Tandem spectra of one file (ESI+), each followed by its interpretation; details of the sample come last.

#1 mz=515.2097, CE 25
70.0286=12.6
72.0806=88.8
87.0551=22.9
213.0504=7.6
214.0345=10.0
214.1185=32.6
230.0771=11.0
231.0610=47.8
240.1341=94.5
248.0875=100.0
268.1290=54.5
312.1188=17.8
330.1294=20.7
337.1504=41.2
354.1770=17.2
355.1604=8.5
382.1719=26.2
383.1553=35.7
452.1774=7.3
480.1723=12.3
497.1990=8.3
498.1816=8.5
Likely formula C20H30N6O10 ([M+H]+, ion C20H31N6O10+). Class: Polypeptides. Estimated probability 0.98.
Peaks:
  70.0286 = C3H4NO+
  72.0806 = C4H10N+
  87.0551 = C3H7N2O+
  213.0504 = C8H9N2O5+
  214.0345 = C8H8NO6+
  214.1185 = C9H16N3O3+
  230.0771 = C8H12N3O5+
  231.0610 = C8H11N2O6+
  240.1341 = C11H18N3O3+
  248.0875 = C8H14N3O6+
  268.1290 = C12H18N3O4+
  312.1188 = C13H18N3O6+
  330.1294 = C13H20N3O7+
  337.1504 = C15H21N4O5+
  354.1770 = C15H24N5O5+
  383.1553 = C16H23N4O7+
  452.1774 = C19H26N5O8+ (CH5NO2 lost)
  480.1723 = C20H26N5O9+ (H2O + NH3 lost)
  497.1990 = C20H29N6O9+ (H2O lost)
  498.1816 = C20H28N5O10+ (NH3 lost)
Chance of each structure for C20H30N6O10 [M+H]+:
  CC(C)C(NC(=O)CNC(=O)C1CCC(=O)N1)C(=O)NC(CC(N)=O)C(=O)NC(CC(=O)O)C(=O)O (in silico) (0.17)
  something else (0.83)

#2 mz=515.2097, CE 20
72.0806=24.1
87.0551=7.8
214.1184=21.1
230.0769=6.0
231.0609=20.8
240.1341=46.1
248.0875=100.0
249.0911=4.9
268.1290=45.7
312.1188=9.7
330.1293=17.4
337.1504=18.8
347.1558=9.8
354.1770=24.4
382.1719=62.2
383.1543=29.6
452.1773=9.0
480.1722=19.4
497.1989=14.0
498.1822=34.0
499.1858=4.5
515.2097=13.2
Likely formula C20H30N6O10 ([M+H]+, ion C20H31N6O10+). Class: Polypeptides. Estimated probability 0.96.
Peaks:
  72.0806 = C4H10N+
  87.0551 = C3H7N2O+
  214.1184 = C9H16N3O3+
  230.0769 = C8H12N3O5+
  231.0609 = C8H11N2O6+
  240.1341 = C11H18N3O3+
  248.0875 = C8H14N3O6+
  268.1290 = C12H18N3O4+
  312.1188 = C13H18N3O6+
  330.1293 = C13H20N3O7+
  337.1504 = C15H21N4O5+
  347.1558 = C13H23N4O7+
  354.1770 = C15H24N5O5+
  452.1773 = C19H26N5O8+ (CH5NO2 lost)
  480.1722 = C20H26N5O9+ (H2O + NH3 lost)
  497.1989 = C20H29N6O9+ (H2O lost)
  498.1822 = C20H28N5O10+ (NH3 lost)
  515.2097 = C20H31N6O10+ (precursor)
Chance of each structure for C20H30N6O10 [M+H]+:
  CC(C)C(NC(=O)CNC(=O)C1CCC(=O)N1)C(=O)NC(CC(N)=O)C(=O)NC(CC(=O)O)C(=O)O (in silico) (0.17)
  something else (0.83)

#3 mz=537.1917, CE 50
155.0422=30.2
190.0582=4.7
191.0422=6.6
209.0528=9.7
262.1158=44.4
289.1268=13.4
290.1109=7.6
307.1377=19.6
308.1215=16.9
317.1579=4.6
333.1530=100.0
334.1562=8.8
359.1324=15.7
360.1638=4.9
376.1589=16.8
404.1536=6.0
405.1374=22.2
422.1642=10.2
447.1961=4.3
Likely formula C20H30N6O10 ([M+Na]+, ion C20H30N6NaO10+). Class: Polypeptides. Another ion of the same compound would help confirm this. Estimated probability 0.91.
Peaks:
  155.0422 = C4H8N2NaO3+
  190.0582 = C7H9N3NaO2+
  191.0422 = C7H8N2NaO3+
  209.0528 = C7H10N2NaO4+
  262.1158 = C11H17N3NaO3+
  289.1268 = C12H18N4NaO3+
  290.1109 = C12H17N3NaO4+
  307.1377 = C12H20N4NaO4+
  308.1215 = C12H19N3NaO5+
  333.1530 = C14H22N4NaO4+
  359.1324 = C15H20N4NaO5+
  422.1642 = C16H25N5NaO7+
  447.1961 = C18H28N6NaO6+ (C2H2O4 lost)

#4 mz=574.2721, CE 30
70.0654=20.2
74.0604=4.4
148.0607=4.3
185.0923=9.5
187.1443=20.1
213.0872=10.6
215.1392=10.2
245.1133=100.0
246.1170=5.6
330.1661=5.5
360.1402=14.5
Likely formula C24H39N5O11 ([M+H]+, ion C24H40N5O11+). Class: Polypeptides. Estimated probability 0.98.
Peaks:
  70.0654 = C4H8N+
  74.0604 = C3H8NO+
  148.0607 = C5H10NO4+
  185.0923 = C8H13N2O3+
  187.1443 = C9H19N2O2+
  213.0872 = C9H13N2O4+
  215.1392 = C10H19N2O3+
  245.1133 = C10H17N2O5+
  330.1661 = C14H24N3O6+
  360.1402 = C14H22N3O8+

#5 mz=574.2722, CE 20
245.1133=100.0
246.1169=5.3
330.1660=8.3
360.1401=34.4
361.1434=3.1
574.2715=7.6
Likely formula C24H39N5O11 ([M+H]+, ion C24H40N5O11+). Class: Polypeptides. Estimated probability 0.99.
Peaks:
  245.1133 = C10H17N2O5+
  330.1660 = C14H24N3O6+
  360.1401 = C14H22N3O8+
  574.2715 = C24H40N5O11+ (precursor)

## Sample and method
Organism listed for the study: Homo sapiens
Dataset: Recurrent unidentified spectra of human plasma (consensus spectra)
